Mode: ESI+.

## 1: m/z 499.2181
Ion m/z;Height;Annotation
127.0864;3.9;C6H11N2O+
144.0805;18.9;C10H10N+
170.0962;10.2;C12H12N+
171.0910;2.7;C11H11N2+
199.0862;31.6;C12H11N2O+
239.1197;3.8;
253.0806;6.5;
264.0496;5.7;C12H10NO6+
281.0762;19.9;C12H13N2O6+
307.0921;3.5;C14H15N2O6+ (loss of C11H16N2O)
313.1025;5.5;C13H17N2O7+ (loss of C12H14N2)
319.2083;3.3;
323.1388;6.0;C19H19N2O3+ (loss of C6H12N2O4)
324.1180;4.2;C14H18N3O6+ (loss of C11H13NO)
336.2151;3.4;
337.2195;9.9;
437.2175;7.8;C24H29N4O4+ (loss of CH2O3)
438.1599;4.0;
449.1808;3.2;C24H25N4O5+ (loss of CH6O2)
450.1646;6.0;C24H24N3O6+ (loss of CH7NO)
464.1825;2.8;
467.1917;64.4;C24H27N4O6+ (loss of CH4O)
481.2072;53.4;C25H29N4O6+ (loss of H2O)
482.1904;9.5;C25H28N3O7+ (loss of NH3)
499.2166;100.0;C25H31N4O7+ precursor
Likely formula C25H30N4O7 ([M+H]+, ion C25H31N4O7+). Estimated probability 0.95. Eluted at 4.9 min.

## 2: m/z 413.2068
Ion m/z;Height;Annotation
108.0812;2.7;C7H10N+
122.0965;3.1;C8H12N+
123.1042;40.2;
126.0915;3.2;C7H12NO+
144.0808;3.1;C10H10N+
168.0802;5.0;C12H10N+
185.1064;2.5;C12H13N2+
194.1167;2.9;C11H16NO2+
214.0857;4.4;C13H12NO2+ (loss of C10H17NO3)
228.1014;55.1;C14H14NO2+ (loss of C9H15NO3)
249.1374;5.2;C17H17N2+ (loss of C6H12O5)
250.1459;5.0;
251.1532;3.6;C17H19N2+ (loss of C6H10O5)
266.1381;3.8;C14H20NO4+ (loss of C9H9NO)
277.1691;23.9;C19H21N2+ (loss of C4H8O5)
305.1277;16.2;
308.1512;15.6;C19H20N2O2+•
309.1590;5.5;C19H21N2O2+ (loss of C4H8O3)
321.1595;10.6;C20H21N2O2+ (loss of C3H8O3)
335.1739;5.0;
336.1826;32.7;C21H24N2O2+•
337.1902;9.8;C21H25N2O2+ (loss of C2H4O3)
353.1855;50.9;C21H25N2O3+ (loss of C2H4O2)
368.1826;2.8;
381.1416;6.4;
395.1544;7.8;
395.1983;3.8;
396.2033;9.8;C23H28N2O4+•
413.2065;100.0;C23H29N2O5+ precursor
Likely formula C23H28N2O5 ([M+H]+, ion C23H29N2O5+). Estimated probability 0.99. Eluted at 4.9 min.
Possible structures for C23H28N2O5 [M+H]+ (probability): CC=C1C[N+]2([O-])CCc3c([nH]c4ccccc34)C(COC(C)=O)(C(=O)OC)C1CC2 (in silico), p=0.12; not listed, p=0.88

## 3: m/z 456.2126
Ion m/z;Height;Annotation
144.0805;8.2;C10H10N+
170.0960;18.7;C12H12N+
199.0865;5.2;C12H11N2O+
210.0762;4.0;C10H12NO4+
238.0704;32.7;C11H12NO5+
242.1013;7.7;C11H16NO5+
270.0962;13.5;C12H16NO6+ (loss of C12H14N2)
323.1385;8.7;C19H19N2O3+ (loss of C5H11NO3)
395.1590;20.5;C22H23N2O5+ (loss of C2H7NO)
407.1590;45.5;C23H23N2O5+ (loss of CH7NO)
424.1854;16.4;C23H26N3O5+ (loss of CH4O)
427.1846;10.3;C23H27N2O6+ (loss of CH3N)
438.2012;100.0;C24H28N3O5+ (loss of H2O)
439.1853;79.1;C24H27N2O6+ (loss of NH3)
456.2119;91.0;C24H30N3O6+ precursor
Likely formula C24H29N3O6 ([M+H]+, ion C24H30N3O6+). Estimated probability 0.86. Eluted at 5.1 min.

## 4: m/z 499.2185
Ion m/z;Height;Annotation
127.0864;2.6;C6H11N2O+
144.0805;17.7;C10H10N+
170.0960;5.2;C12H12N+
199.0862;32.0;C12H11N2O+
239.1172;2.6;C15H15N2O+
253.0814;6.5;C11H13N2O5+
264.0490;3.6;
281.0762;18.9;C12H13N2O6+
307.0920;3.8;C14H15N2O6+ (loss of C11H16N2O)
313.1024;5.5;C13H17N2O7+ (loss of C12H14N2)
323.1387;4.1;C19H19N2O3+ (loss of C6H12N2O4)
324.1187;3.5;C14H18N3O6+ (loss of C11H13NO)
336.2148;2.7;
337.2192;8.4;
420.1921;2.3;C24H26N3O4+ (loss of CH5NO3)
437.2159;8.4;
438.1637;3.7;
450.1644;4.9;C24H24N3O6+ (loss of CH7NO)
467.1916;58.4;C24H27N4O6+ (loss of CH4O)
481.2073;31.9;C25H29N4O6+ (loss of H2O)
482.1904;8.4;C25H28N3O7+ (loss of NH3)
499.2165;100.0;C25H31N4O7+ precursor
Likely formula C25H30N4O7 ([M+H]+, ion C25H31N4O7+). Estimated probability 0.94. Eluted at 4.9 min.

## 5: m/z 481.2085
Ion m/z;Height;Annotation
72.0448;2.2;C3H6NO+
127.0863;5.6;C6H11N2O+
133.0609;1.7;C4H9N2O3+
144.0811;7.5;C10H10N+
170.0961;40.7;C12H12N+
171.0909;3.1;C11H11N2+
182.0805;5.0;C9H12NO3+
185.1068;7.5;C12H13N2+
199.0874;1.8;
216.1010;2.5;C13H14NO2+
239.1178;20.6;C15H15N2O+
251.1017;2.9;C12H15N2O4+
251.1536;5.6;C17H19N2+
253.0810;6.4;C11H13N2O5+
253.1174;6.4;C12H17N2O4+
265.0812;4.3;C12H13N2O5+
267.0978;2.3;C12H15N2O5+
280.0831;1.8;
281.1284;2.9;C17H17N2O2+
297.1075;11.4;C13H17N2O6+ (loss of C12H12N2)
301.1878;1.8;
321.1219;2.7;
323.1385;12.0;C19H19N2O3+ (loss of C6H10N2O3)
437.2169;6.6;C24H29N4O4+ (loss of CO2)
464.1799;8.2;C25H26N3O6+ (loss of NH3)
481.2066;100.0;C25H29N4O6+ precursor
Likely formula C25H28N4O6 ([M+H]+, ion C25H29N4O6+). Estimated probability 0.91. Eluted at 5.0 min.

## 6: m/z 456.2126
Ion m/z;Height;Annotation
144.0806;7.1;C10H10N+
170.0960;24.5;C12H12N+
238.0704;33.0;C11H12NO5+
242.1017;6.0;C11H16NO5+
270.0967;13.9;C12H16NO6+ (loss of C12H14N2)
323.1382;10.5;C19H19N2O3+ (loss of C5H11NO3)
395.1589;19.4;C22H23N2O5+ (loss of C2H7NO)
407.1591;45.3;C23H23N2O5+ (loss of CH7NO)
424.1857;41.2;C23H26N3O5+ (loss of CH4O)
427.1859;9.2;C23H27N2O6+ (loss of CH3N)
438.2014;100.0;C24H28N3O5+ (loss of H2O)
439.1854;80.6;C24H27N2O6+ (loss of NH3)
456.2119;80.0;C24H30N3O6+ precursor
Likely formula C24H29N3O6 ([M+H]+, ion C24H30N3O6+). Estimated probability 0.86. Eluted at 5.0 min.

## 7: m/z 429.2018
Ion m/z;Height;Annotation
222.1129;4.4;C12H16NO3+
231.1122;100.0;C13H15N2O2+ (loss of C10H14O4)
397.1748;60.4;C22H25N2O5+ (loss of CH4O)
429.2050;18.2;C23H29N2O6+ precursor
Likely formula C23H28N2O6 ([M+H]+, ion C23H29N2O6+). Estimated probability 0.95. Eluted at 5.0 min.

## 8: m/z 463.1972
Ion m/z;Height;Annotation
130.0496;1.5;C5H8NO3+
144.0804;1.1;C10H10N+
156.0804;2.3;C11H10N+
158.0962;1.1;C11H12N+
170.0961;21.9;C12H12N+
171.0914;6.1;C11H11N2+
187.0866;1.4;C11H11N2O+
191.0812;2.1;C10H11N2O2+
206.0799;1.1;
235.1068;1.1;C12H15N2O3+
245.0914;1.4;C13H13N2O3+
250.1180;2.0;C12H16N3O3+
262.1186;2.3;C13H16N3O3+
331.1433;6.0;C21H19N2O2+ (loss of C4H8N2O3)
334.1539;4.8;C20H20N3O2+ (loss of C5H7NO3)
342.1598;3.7;C22H20N3O+ (loss of C3H7NO4)
344.1756;10.8;C22H22N3O+ (loss of C3H5NO4)
348.1702;1.4;C21H22N3O2+ (loss of C4H5NO3)
360.1715;0.9;
370.1539;4.7;C23H20N3O2+ (loss of C2H7NO3)
387.1809;12.6;C23H23N4O2+ (loss of C2H4O3)
402.1811;4.7;C24H24N3O3+ (loss of CH3NO2)
405.1913;1.8;C23H25N4O3+ (loss of C2H2O2)
419.2069;15.2;C24H27N4O3+ (loss of CO2)
431.1604;1.1;
445.1847;1.0;
446.1699;3.4;C25H24N3O5+ (loss of NH3)
463.1966;100.0;C25H27N4O5+ precursor
Likely formula C25H26N4O5 ([M+H]+, ion C25H27N4O5+). Estimated probability 0.81. Eluted at 5.1 min.

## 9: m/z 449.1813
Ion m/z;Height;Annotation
170.0961;12.9;C12H12N+
171.0912;3.1;C11H11N2+
330.1601;4.6;C21H20N3O+ (loss of C3H5NO4)
346.1545;1.4;C21H20N3O2+ (loss of C3H5NO3)
356.1369;1.9;
369.1801;5.9;
373.1653;8.2;C22H21N4O2+ (loss of C2H4O3)
388.1659;2.8;C23H22N3O3+ (loss of CH3NO2)
391.1750;2.0;C22H23N4O3+ (loss of C2H2O2)
405.1909;29.5;C23H25N4O3+ (loss of CO2)
432.1534;3.0;
449.1805;100.0;C24H25N4O5+ precursor
The ion is C24H25N4O5+. Estimated probability 0.99. Eluted at 5.0 min.

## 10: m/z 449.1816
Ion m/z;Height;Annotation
72.0448;0.8;C3H6NO+
144.0805;0.8;C10H10N+
280.1334;1.1;C18H18NO2+ (loss of C6H7N3O3)
332.1386;3.1;C20H18N3O2+ (loss of C4H7NO3)
333.1464;2.3;C20H19N3O2+•
334.1542;9.0;C20H20N3O2+ (loss of C4H5NO3)
360.1710;1.1;C22H22N3O2+ (loss of C2H3NO3)
387.1810;1.1;C23H23N4O2+ (loss of CH2O3)
403.1757;1.4;C23H23N4O3+ (loss of CH2O2)
405.1913;18.4;C23H25N4O3+ (loss of CO2)
421.1859;5.8;C23H25N4O4+ (loss of CO)
431.1702;12.1;C24H23N4O4+ (loss of H2O)
432.1545;12.4;C24H22N3O5+ (loss of NH3)
449.1810;100.0;C24H25N4O5+ precursor
Tentative composition C24H25N4O5+. Estimated probability 0.77. Eluted at 5.0 min.

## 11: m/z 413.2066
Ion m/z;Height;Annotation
108.0814;2.3;C7H10N+
122.0968;2.5;C8H12N+
123.1041;41.9;
126.0914;2.4;C7H12NO+
144.0808;4.2;C10H10N+
168.0809;4.4;C12H10N+
185.1073;3.7;C12H13N2+
194.1173;2.3;C11H16NO2+
214.0861;3.2;C13H12NO2+ (loss of C10H17NO3)
221.1072;3.9;C15H13N2+ (loss of C8H16O5)
228.1013;50.2;C14H14NO2+ (loss of C9H15NO3)
249.1396;5.7;
250.1462;7.1;C17H18N2+•
251.1541;4.9;C17H19N2+ (loss of C6H10O5)
266.1390;4.4;C14H20NO4+ (loss of C9H9NO)
277.1692;19.5;C19H21N2+ (loss of C4H8O5)
293.1278;3.2;C18H17N2O2+ (loss of C5H12O3)
305.1269;10.9;
308.1516;13.2;C19H20N2O2+•
309.1608;5.3;
321.1598;14.0;C20H21N2O2+ (loss of C3H8O3)
335.1766;5.8;
336.1823;30.9;C21H24N2O2+•
337.1912;10.6;C21H25N2O2+ (loss of C2H4O3)
353.1414;2.9;
353.1850;56.5;C21H25N2O3+ (loss of C2H4O2)
381.1450;2.9;
395.1523;6.3;
395.1981;4.9;
396.1504;2.9;
396.2056;10.0;
404.6506;8.9;
405.1553;4.9;
413.2085;100.0;C23H29N2O5+ precursor
Likely formula C23H28N2O5 ([M+H]+, ion C23H29N2O5+). Estimated probability 0.99. Eluted at 5.0 min.
Possible structures for C23H28N2O5 [M+H]+ (probability): CC=C1C[N+]2([O-])CCc3c([nH]c4ccccc34)C(COC(C)=O)(C(=O)OC)C1CC2 (in silico), p=0.12; not listed, p=0.88

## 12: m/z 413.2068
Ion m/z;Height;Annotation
122.0966;2.9;C8H12N+
123.1042;43.3;
126.0913;4.2;C7H12NO+
144.0808;3.9;C10H10N+
168.0807;4.4;C12H10N+
185.1072;2.6;C12H13N2+
196.0754;2.9;C13H10NO+
214.0865;4.6;C13H12NO2+ (loss of C10H17NO3)
228.1014;55.5;C14H14NO2+ (loss of C9H15NO3)
249.1373;4.9;
250.1464;5.1;
251.1536;4.7;C17H19N2+ (loss of C6H10O5)
266.1392;4.5;C14H20NO4+ (loss of C9H9NO)
277.1691;22.7;C19H21N2+ (loss of C4H8O5)
305.1279;4.6;
308.1508;14.7;C19H20N2O2+•
309.1592;4.9;C19H21N2O2+ (loss of C4H8O3)
321.1592;9.3;C20H21N2O2+ (loss of C3H8O3)
335.1752;5.6;C21H23N2O2+ (loss of C2H6O3)
336.1826;31.4;C21H24N2O2+•
337.1903;12.0;C21H25N2O2+ (loss of C2H4O3)
353.1479;2.4;
353.1855;52.6;C21H25N2O3+ (loss of C2H4O2)
375.1595;3.6;
395.1954;4.1;C23H27N2O4+ (loss of H2O)
396.2040;10.6;C23H28N2O4+•
397.1507;5.0;
413.2082;100.0;C23H29N2O5+ precursor
The ion is C23H29N2O5+. Estimated probability 1.00. Eluted at 5.1 min.

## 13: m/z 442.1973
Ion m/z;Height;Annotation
144.0805;7.3;C10H10N+
170.0961;17.6;C12H12N+
224.0549;24.8;C10H10NO5+
228.0869;4.5;C10H14NO5+
237.1225;5.4;C12H17N2O3+
256.0813;7.9;C11H14NO6+ (loss of C12H14N2)
283.1438;4.4;C17H19N2O2+ (loss of C6H9NO4)
323.1393;10.0;C19H19N2O3+ (loss of C4H9NO3)
381.1431;11.5;C21H21N2O5+ (loss of C2H7NO)
393.1437;20.9;C22H21N2O5+ (loss of CH7NO)
410.1703;7.9;C22H24N3O5+ (loss of CH4O)
413.1685;6.9;
424.1856;100.0;C23H26N3O5+ (loss of H2O)
425.1697;64.9;C23H25N2O6+ (loss of NH3)
442.1965;68.8;C23H28N3O6+ precursor
Likely formula C23H27N3O6 ([M+H]+, ion C23H28N3O6+). Estimated probability 0.97. Eluted at 5.0 min.

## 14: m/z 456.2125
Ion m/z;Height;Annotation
144.0807;6.1;C10H10N+
170.0960;16.6;C12H12N+
210.0761;4.0;C10H12NO4+
238.0704;30.4;C11H12NO5+
242.1010;6.3;C11H16NO5+
270.0966;11.3;C12H16NO6+ (loss of C12H14N2)
323.1380;5.5;C19H19N2O3+ (loss of C5H11NO3)
395.1587;20.6;C22H23N2O5+ (loss of C2H7NO)
407.1590;41.0;C23H23N2O5+ (loss of CH7NO)
424.1858;17.5;C23H26N3O5+ (loss of CH4O)
427.1850;9.9;C23H27N2O6+ (loss of CH3N)
438.2015;100.0;C24H28N3O5+ (loss of H2O)
439.1854;78.3;C24H27N2O6+ (loss of NH3)
456.2122;74.5;C24H30N3O6+ precursor
Likely formula C24H29N3O6 ([M+H]+, ion C24H30N3O6+). Estimated probability 0.86. Eluted at 5.1 min.

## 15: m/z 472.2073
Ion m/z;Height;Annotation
100.0760;6.6;C5H10NO+
116.0704;4.9;C5H10NO2+
144.0802;18.6;C10H10N+
170.0961;17.6;C12H12N+
185.1071;9.7;C12H13N2+
199.0863;13.4;C12H11N2O+
239.1177;5.0;C15H15N2O+
254.0651;20.9;C11H12NO6+
258.0967;6.1;C11H16NO6+
286.0921;8.9;C12H16NO7+ (loss of C12H14N2)
323.1385;6.9;C19H19N2O3+ (loss of C5H11NO4)
339.1335;4.2;C19H19N2O4+ (loss of C5H11NO3)
341.1522;4.1;
357.1432;9.5;C19H21N2O5+ (loss of C5H9NO2)
369.1445;9.0;C20H21N2O5+ (loss of C4H9NO2)
370.1471;37.0;
410.2080;13.1;C23H28N3O4+ (loss of CH2O3)
411.1553;12.8;C22H23N2O6+ (loss of C2H7NO)
422.1709;5.0;C23H24N3O5+ (loss of CH6O2)
423.1539;29.9;C23H23N2O6+ (loss of CH7NO)
440.1807;12.4;C23H26N3O6+ (loss of CH4O)
443.1795;5.0;C23H27N2O7+ (loss of CH3N)
454.1963;100.0;C24H28N3O6+ (loss of H2O)
455.1798;46.2;C24H27N2O7+ (loss of NH3)
472.2073;97.2;C24H30N3O7+ precursor
Likely formula C24H29N3O7 ([M+H]+, ion C24H30N3O7+). Estimated probability 0.96. Eluted at 4.9 min.

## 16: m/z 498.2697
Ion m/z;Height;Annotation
138.1276;6.3;C9H16N+
234.1489;7.5;C14H20NO2+
248.1636;3.7;C15H22NO2+
266.1744;16.4;C15H24NO3+
286.1791;4.2;C18H24NO2+
304.1902;14.9;C18H26NO3+ (loss of C7H14O6)
318.2058;21.4;C19H28NO3+ (loss of C6H12O6)
336.2161;84.3;C19H30NO4+ (loss of C6H10O5)
498.2695;100.0;C25H40NO9+ precursor
Likely formula C25H39NO9 ([M+H]+, ion C25H40NO9+). Estimated probability 0.92. Eluted at 4.9 min.
Possible structures for C25H39NO9 [M+H]+ (probability): C=CC1C(OC2OC(CO)C(O)C(O)C2O)OC=C(C(=O)OC)C1CC1NCCC2CCCCC21 (in silico), p=0.18; not listed, p=0.82

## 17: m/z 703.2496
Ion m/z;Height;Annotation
144.0806;82.9;C10H10N+
381.1801;44.6;C22H25N2O4+
511.1851;33.5;
529.1964;7.7;C16H32F3N4O12+ (loss of C7H10O5)
560.1700;3.6;C20H29F3N3O12+ (loss of C3H13NO5)
657.2430;16.6;C22H40F3N4O15+ (loss of CH2O2)
685.2357;31.7;C23H40F3N4O16+ (loss of H2O)
703.2480;100.0;C23H42F3N4O17+ precursor
C23H42F3N4O17+ fits the precursor and fragments; [M+H]+ of C23H41F3N4O17. Structure not assigned. Eluted at 5.0 min.

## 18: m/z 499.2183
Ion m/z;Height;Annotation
144.0802;13.2;C10H10N+
170.0960;7.0;C12H12N+
171.0917;2.6;C11H11N2+
199.0864;31.1;C12H11N2O+
239.1173;2.9;C15H15N2O+
253.0816;7.2;C11H13N2O5+
264.0499;4.3;C12H10NO6+
281.0757;15.6;C12H13N2O6+
294.9780;2.7;
307.0929;3.1;C14H15N2O6+ (loss of C11H16N2O)
313.1020;2.9;C13H17N2O7+ (loss of C12H14N2)
323.1377;3.1;C19H19N2O3+ (loss of C6H12N2O4)
437.2181;5.1;C24H29N4O4+ (loss of CH2O3)
450.1629;2.6;
467.1916;55.6;C24H27N4O6+ (loss of CH4O)
481.2071;35.4;C25H29N4O6+ (loss of H2O)
482.1913;7.0;C25H28N3O7+ (loss of NH3)
499.2174;100.0;C25H31N4O7+ precursor
Likely formula C25H30N4O7 ([M+H]+, ion C25H31N4O7+). Estimated probability 0.95. Eluted at 4.9 min.

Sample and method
Organism: Phyla scaberrima
Instrument: Orbitrap Fusion
Study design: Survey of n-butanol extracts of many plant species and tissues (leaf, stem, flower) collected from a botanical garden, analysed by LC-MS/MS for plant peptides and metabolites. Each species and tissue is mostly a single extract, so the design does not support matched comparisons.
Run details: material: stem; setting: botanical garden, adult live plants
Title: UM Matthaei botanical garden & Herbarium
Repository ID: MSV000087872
